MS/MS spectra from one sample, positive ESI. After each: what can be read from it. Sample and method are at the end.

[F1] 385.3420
**intense (> 30 %)** 350.306 [C22H40NO2+ (loss of H2O + NH3)]	367.332 [C22H43N2O2+ (loss of H2O)]
**moderate (5–30 %)** 385.343 [C22H45N2O3+ precursor]
**faint (≤ 5 %)** 81.070	95.086 [C7H11+]	121.101	135.117 [C10H15+]	332.296
ID: Ion C22H45N2O3+, likely [M+H]+ of C22H44N2O3; structure open. Confidence 0.97. Elutes at 4.0 min.

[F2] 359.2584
**intense (> 30 %)** 341.248 [C23H33O2+ (loss of H2O)]
**moderate (5–30 %)** 159.117 [C12H15+]	171.117 [C13H15+]	185.133 [C14H17+]	199.148 [C15H19+]	213.128 [C15H17O+]	213.164 [C16H21+]	231.138 [C15H19O2+]	279.211 [C21H27+ (loss of C2H8O3)]	281.227 [C21H29+ (loss of C2H6O3)]	305.227 [C23H29+ (loss of 3 H2O)]	323.237 [C23H31O+ (loss of 2 H2O)]	359.259 [C23H35O3+ precursor]
**faint (≤ 5 %)** 95.086	105.070	107.086 [C8H11+]	119.086 [C9H11+]	133.101 [C10H13+]	145.101 [C11H13+]	147.117 [C11H15+]	161.133 [C12H17+]	173.133 [C13H17+]
ID: Ion formula C23H35O3+; adduct and structure open. Likely class: Steroids and steroid derivatives. Confidence 1.00. Elutes at 3.9 min.

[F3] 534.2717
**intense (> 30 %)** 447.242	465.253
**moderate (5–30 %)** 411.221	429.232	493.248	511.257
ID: No confident match or formula. Elutes at 4.1 min.

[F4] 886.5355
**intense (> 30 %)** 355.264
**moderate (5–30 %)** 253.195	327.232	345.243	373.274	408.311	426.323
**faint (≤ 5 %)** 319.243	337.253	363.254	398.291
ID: No annotation. Elutes at 3.8 min.

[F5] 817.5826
**intense (> 30 %)** 355.263 [C24H35O2+]	373.274 [C24H37O3+]
**moderate (5–30 %)** 105.070 [C8H9+]	159.117 [C12H15+]	161.133 [C12H17+]	337.253 [C24H33O+]	391.285 [C24H39O4+]
**faint (≤ 5 %)** 133.101	145.102	147.117 [C11H15+]	173.132	199.149	213.164	319.241
ID: Ion formula C48H81O10+; adduct and structure open. Likely class: Steroids and steroid derivatives. Confidence 1.00. Elutes at 4.1 min.
Possible structures for C24H40O5 [2M+H]+ (probability): cholic acid, CC(CCC(=O)O)C1CCC2C3C(O)CC4CC(O)CCC4(C)C3CC(O)C12C: 0.30; none of these: 0.70

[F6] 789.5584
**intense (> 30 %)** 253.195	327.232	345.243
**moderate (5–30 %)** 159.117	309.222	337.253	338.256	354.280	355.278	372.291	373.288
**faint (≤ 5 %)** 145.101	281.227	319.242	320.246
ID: No confident match or formula. Elutes at 3.8 min.

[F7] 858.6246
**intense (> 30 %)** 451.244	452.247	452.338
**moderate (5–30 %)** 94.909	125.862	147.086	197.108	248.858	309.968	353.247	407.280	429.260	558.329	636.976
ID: Unknown. Elutes at 4.0 min.

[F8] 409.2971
**intense (> 30 %)** 255.211	257.226 [C19H29+]	273.221 [C19H29O+]	285.258 [C21H33+]	313.253 [C22H33O+ (loss of C2H8O4)]	331.264 [C22H35O2+ (loss of C2H6O3)]	355.264 [C24H35O2+ (loss of 3 H2O)]
**moderate (5–30 %)** 81.070 [C6H9+]	95.086 [C7H11+]	107.086 [C8H11+]	109.101 [C8H13+]	121.101 [C9H13+]	133.102 [C10H13+]	135.117 [C10H15+]	145.101 [C11H13+]	147.117 [C11H15+]	149.133 [C11H17+]	159.117 [C12H15+]	161.133 [C12H17+]	175.149 [C13H19+]	295.242 [C22H31+]	373.275 [C24H37O3+ (loss of 2 H2O)]
ID: Ion formula C24H41O5+; adduct and structure open. Likely class: Steroids and steroid derivatives. Confidence 0.92. Elutes at 4.3 min.

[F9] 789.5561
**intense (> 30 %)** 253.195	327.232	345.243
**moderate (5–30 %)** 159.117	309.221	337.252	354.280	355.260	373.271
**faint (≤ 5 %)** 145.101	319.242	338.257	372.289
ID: Unassigned. Elutes at 3.8 min.

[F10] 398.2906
**intense (> 30 %)** 253.195 [C19H25+]	327.232 [C22H31O2+ (loss of H9NO3)]	345.243 [C22H33O3+ (loss of 2 H2O + NH3)]
**moderate (5–30 %)** 309.222 [C22H29O+ (loss of H11NO4)]
**faint (≤ 5 %)** 159.117	217.123	281.227	363.253 [C22H35O4+ (loss of H2O + NH3)]
ID: Ion C22H40NO5+, likely [M+NH4]+ of C22H36O5; structure open. Likely class: Steroids and steroid derivatives. Confidence 0.97. Elutes at 3.8 min.
Possible structures for C22H36O5 [M+NH4]+ (probability): Bisnorcholic acid, CC(C(=O)O)C1CCC2C3C(O)CC4CC(O)CCC4(C)C3CC(O)C12C: 0.40; Dinoravicholic acid, CC(C(=O)O)C1C(O)CC2C3C(O)CC4CC(O)CCC4(C)C3CCC21C: 0.08; Dinorhyocholic acid, CC(C(=O)O)C1CCC2C3C(O)C(O)C4CC(O)CCC4(C)C3CCC12C: 0.05; none of these: 0.47

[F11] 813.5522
**intense (> 30 %)** 335.238 [C24H31O+]	353.248 [C24H33O2+]	371.259 [C24H35O3+]	389.269 [C24H37O4+]
**moderate (5–30 %)** 227.144 [C16H19O+]	235.148 [C18H19+]	245.154 [C16H21O2+]	253.159 [C18H21O+]	271.170 [C18H23O2+]	297.185 [C20H25O2+]	317.227 [C24H29+]
**faint (≤ 5 %)** 157.101	209.133 [C16H17+]	225.164 [C17H21+]	243.138	285.186 [C19H25O2+]	311.201
ID: Ion formula C48H77O10+; adduct and structure open. Likely class: Steroids and steroid derivatives. Confidence 1.00. Elutes at 4.0 min.

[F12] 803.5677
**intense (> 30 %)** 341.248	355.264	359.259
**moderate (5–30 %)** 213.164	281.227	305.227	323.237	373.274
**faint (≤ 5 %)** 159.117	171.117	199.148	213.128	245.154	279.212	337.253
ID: Unassigned. Elutes at 3.9 min.

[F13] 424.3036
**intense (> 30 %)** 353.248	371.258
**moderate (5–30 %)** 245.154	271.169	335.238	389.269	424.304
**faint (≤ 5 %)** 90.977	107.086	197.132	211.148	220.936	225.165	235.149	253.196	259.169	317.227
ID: No confident match or formula. Elutes at 4.3 min.

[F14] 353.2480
**intense (> 30 %)** 235.148 [C18H19+]	253.159 [C18H21O+]	271.170 [C18H23O2+ (loss of C6H10)]	317.227 [C24H29+ (loss of 2 H2O)]	335.237 [C24H31O+ (loss of H2O)]	353.249 [C24H33O2+ precursor]
**moderate (5–30 %)** 95.086 [C7H11+]	143.086 [C11H11+]	145.101 [C11H13+]	157.101 [C12H13+]	169.101 [C13H13+]	183.117 [C14H15+]	197.133 [C15H17+]	209.133 [C16H17+]	225.164 [C17H21+]	227.143 [C16H19O+]	243.138 [C16H19O2+]	245.154 [C16H21O2+]	285.185 [C19H25O2+ (loss of C5H8)]	297.185 [C20H25O2+ (loss of C4H8)]	307.242 [C23H31+ (loss of CH2O2)]	311.201 [C21H27O2+ (loss of C3H6)]
ID: Ion formula C24H33O2+; adduct and structure open. Likely class: Steroids and steroid derivatives. May be an in-source fragment. Confidence 0.99. Co-elutes with F11, which gives this ion as a fragment: possibly formed in the source. Elutes at 4.0 min.

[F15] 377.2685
**intense (> 30 %)** 341.248 [C23H33O2+ (loss of 2 H2O)]
**moderate (5–30 %)** 159.117 [C12H15+]	161.133 [C12H17+]	171.117 [C13H15+]	213.129	213.164 [C16H21+]	281.227 [C21H29+ (loss of C2H8O4)]	305.227 [C23H29+ (loss of H8O4)]	323.237 [C23H31O+ (loss of 3 H2O)]	359.259 [C23H35O3+ (loss of H2O)]
**faint (≤ 5 %)** 93.070	105.070 [C8H9+]	107.086 [C8H11+]	119.086 [C9H11+]	133.101 [C10H13+]	145.101 [C11H13+]	147.117 [C11H15+]	185.133 [C14H17+]	199.148 [C15H19+]	231.138 [C15H19O2+]	233.153	279.211 [C21H27+ (loss of C2H10O4)]
ID: Level 2: C23H38O5 | [M+H-H2O]+ | CC(CC(=O)O)C1CCC2C3C(O)CC4CC(O)CCC4(C)C3CC(O)C12C. Elutes at 3.9 min.

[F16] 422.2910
**intense (> 30 %)** 351.232 [C24H31O2+ (loss of H9NO3)]	369.243 [C24H33O3+ (loss of 2 H2O + NH3)]	387.253 [C24H35O4+ (loss of H2O + NH3)]
**moderate (5–30 %)** 209.133 [C16H17+]	227.144 [C16H19O+]	243.138	293.190 [C21H25O+]	333.222 [C24H29O+ (loss of H11NO4)]	422.292 [C24H40NO5+ precursor]
**faint (≤ 5 %)** 259.170	275.181	281.190	315.215	323.238
ID: Ion formula C24H40NO5+; adduct and structure open. Likely class: Steroids and steroid derivatives. Confidence 1.00. Elutes at 4.0 min.

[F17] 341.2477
**intense (> 30 %)** 341.248 [C23H33O2+ precursor]
**moderate (5–30 %)** 105.070 [C8H9+]	107.086 [C8H11+]	119.086 [C9H11+]	133.101 [C10H13+]	147.117 [C11H15+]	159.117 [C12H15+]	161.133 [C12H17+]	171.117 [C13H15+]	173.133 [C13H17+]	185.133 [C14H17+]	199.148 [C15H19+]	213.128 [C15H17O+]	213.164 [C16H21+]	231.138 [C15H19O2+]	281.227 [C21H29+ (loss of C2H4O2)]	305.227 [C23H29+ (loss of 2 H2O)]	323.238 [C23H31O+ (loss of H2O)]
**faint (≤ 5 %)** 93.070 [C7H9+]	145.101 [C11H13+]	247.169 [C16H23O2+ (loss of C7H10)]	279.211 [C21H27+ (loss of C2H6O2)]
ID: Ion formula C23H33O2+; adduct and structure open. Likely class: Steroids and steroid derivatives. Confidence 1.00. Possibly an in-source product of F12. Elutes at 3.9 min.

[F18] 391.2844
**intense (> 30 %)** 149.024 [C8H5O3+]	355.264 [C24H35O2+ (loss of 2 H2O)]	373.274 [C24H37O3+ (loss of H2O)]
**moderate (5–30 %)** 81.070 [C6H9+]	105.070 [C8H9+]	131.086 [C10H11+]	133.101 [C10H13+]	145.101 [C11H13+]	147.117 [C11H15+]	159.117 [C12H15+]	161.133 [C12H17+]	167.034 [C8H7O4+]	173.133 [C13H17+]	199.149 [C15H19+]	213.165 [C16H21+]	319.243 [C24H31+ (loss of H8O4)]	337.253 [C24H33O+ (loss of 3 H2O)]	391.284 [C24H39O4+ precursor]
**faint (≤ 5 %)** 95.086 [C7H11+]	119.086 [C9H11+]	121.101 [C9H13+]	135.117 [C10H15+]
ID: Ion formula C24H39O4+; adduct and structure open. Likely class: Steroids and steroid derivatives. Confidence 1.00. Elutes at 4.0 min.

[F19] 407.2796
**intense (> 30 %)** 243.138	307.242 [C23H31+]	353.248 [C24H33O2+ (loss of 3 H2O)]	371.258 [C24H35O3+ (loss of 2 H2O)]
**moderate (5–30 %)** 145.101 [C11H13+]	147.117 [C11H15+]	159.117 [C12H15+]	197.133 [C15H17+]	199.148 [C15H19+]	213.164 [C16H21+]	225.164	227.143	231.175 [C16H23O+]	245.154 [C16H21O2+]	253.159	271.170	285.185	317.227 [C24H29+ (loss of H10O5)]	325.253 [C23H33O+ (loss of CH6O4)]	335.237 [C24H31O+ (loss of H8O4)]	389.269 [C24H37O4+ (loss of H2O)]
**faint (≤ 5 %)** 157.101 [C12H13+]
ID: Level 2: 3-alpha-7-beta-12-keto | C24H38O5 | [M+H]+ | CC(CCC(=O)O)C1CCC2C3C(O)CC4CC(O)CCC4(C)C3CC(=O)C12C. Belongs to Lipids and lipid-like molecules > Steroids and steroid derivatives. Elutes at 4.0 min.

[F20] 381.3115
**intense (> 30 %)** 346.275 [C22H36NO2+ (loss of H2O + NH3)]	363.301 [C22H39N2O2+ (loss of H2O)]
**moderate (5–30 %)** 151.076 [C9H11O2+]	163.076 [C10H11O2+]	247.206 [C17H27O+]	257.190	275.201	292.228 [C18H30NO2+ (loss of C4H11NO)]	381.311 [C22H41N2O3+ precursor]
**faint (≤ 5 %)** 135.080	175.112	229.196	345.291
ID: Ion formula C22H41N2O3+; adduct and structure open. Confidence 0.98. Elutes at 4.0 min.

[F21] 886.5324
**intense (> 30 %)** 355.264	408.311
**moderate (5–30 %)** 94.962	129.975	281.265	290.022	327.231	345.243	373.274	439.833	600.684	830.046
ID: Unassigned. Elutes at 3.9 min.

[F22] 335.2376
**intense (> 30 %)** 209.133 [C16H17+]	227.143 [C16H19O+]	317.227 [C24H29+ (loss of H2O)]	335.238 [C24H31O+ precursor]
**moderate (5–30 %)** 85.065 [C5H9O+]	95.086 [C7H11+]	119.086 [C9H11+]	157.102 [C12H13+]	183.117 [C14H15+]	199.149 [C15H19+]	223.149 [C17H19+]	235.149 [C18H19+]	253.159 [C18H21O+ (loss of C6H10)]	261.164 [C20H21+ (loss of C4H10O)]	263.180 [C20H23+ (loss of C4H8O)]	291.211 [C22H27+ (loss of C2H4O)]
**faint (≤ 5 %)** 93.070 [C7H9+]	169.101	197.133 [C15H17+]	227.166	249.165	307.242
ID: Best ion formula, uncertain: C24H31O+. May be an in-source fragment. Confidence 0.85. Elutes at 4.0 min.

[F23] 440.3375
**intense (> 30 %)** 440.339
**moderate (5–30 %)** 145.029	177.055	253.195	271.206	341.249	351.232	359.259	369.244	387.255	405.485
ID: Unassigned. Elutes at 3.9 min.

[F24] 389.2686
**intense (> 30 %)** 317.227 [C24H29+ (loss of H8O4)]	335.237 [C24H31O+ (loss of 3 H2O)]	353.248 [C24H33O2+ (loss of 2 H2O)]	371.259 [C24H35O3+ (loss of H2O)]
**moderate (5–30 %)** 95.086 [C7H11+]	145.101 [C11H13+]	157.101 [C12H13+]	159.117 [C12H15+]	185.133 [C14H17+]	197.133 [C15H17+]	199.149 [C15H19+]	209.133 [C16H17+]	211.148 [C16H19+]	225.164 [C17H21+]	227.143 [C16H19O+]	235.149	245.154 [C16H21O2+]	253.159	271.170 [C18H23O2+]	297.185	311.202	389.269 [C24H37O4+ precursor]
ID: Ion formula C24H37O4+; adduct and structure open. Likely class: Steroids and steroid derivatives. May be an in-source fragment. Confidence 1.00. Elutes at 4.0 min.

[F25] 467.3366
**intense (> 30 %)** 253.195 [C19H25+]	255.211 [C19H27+]	271.206	395.295 [C27H39O2+ (loss of H8O4)]	413.304 [C27H41O3+ (loss of 3 H2O)]
**moderate (5–30 %)** 81.070 [C6H9+]	85.065 [C5H9O+]	95.086 [C7H11+]	133.101 [C10H13+]	145.101 [C11H13+]	147.117 [C11H15+]	157.101 [C12H13+]	159.117 [C12H15+]	171.117 [C13H15+]	173.133 [C13H17+]	197.133 [C15H17+]	199.149 [C15H19+]	201.164 [C15H21+]	211.148 [C16H19+]	283.243	313.216	413.252
ID: Ion C27H47O6+, likely [M+H]+ of C27H46O6; structure open. Likely class: Steroids and steroid derivatives. Confidence 0.96. Elutes at 3.9 min.
Possible structures for C27H46O6 [M+H]+ (probability): CC(CCC(O)C(C)C1C(O)CC2C3C(O)CC4CC(O)CCC4(C)C3CCC21C)C(=O)O: 0.23; CC(CCC(O)C(C)C1CCC2C3C(O)CC4CC(O)CCC4(C)C3CC(O)C12C)C(=O)O: 0.13; CC(CCC(O)C(C)C1CC(O)C2C3C(O)CC4CC(O)CCC4(C)C3CCC12C)C(=O)O: 0.05; none of these: 0.59

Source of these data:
Source: Mus musculus
Acquired on: Q Exactive
Run details: extract: 50% methanol in water; method: LC-MS/MS positive mode, Q Exactive, C18; material: feces
Study: Sex differences in HCC mouse fecal
Keywords: bile acids, cholestasis, sex differences, fecal
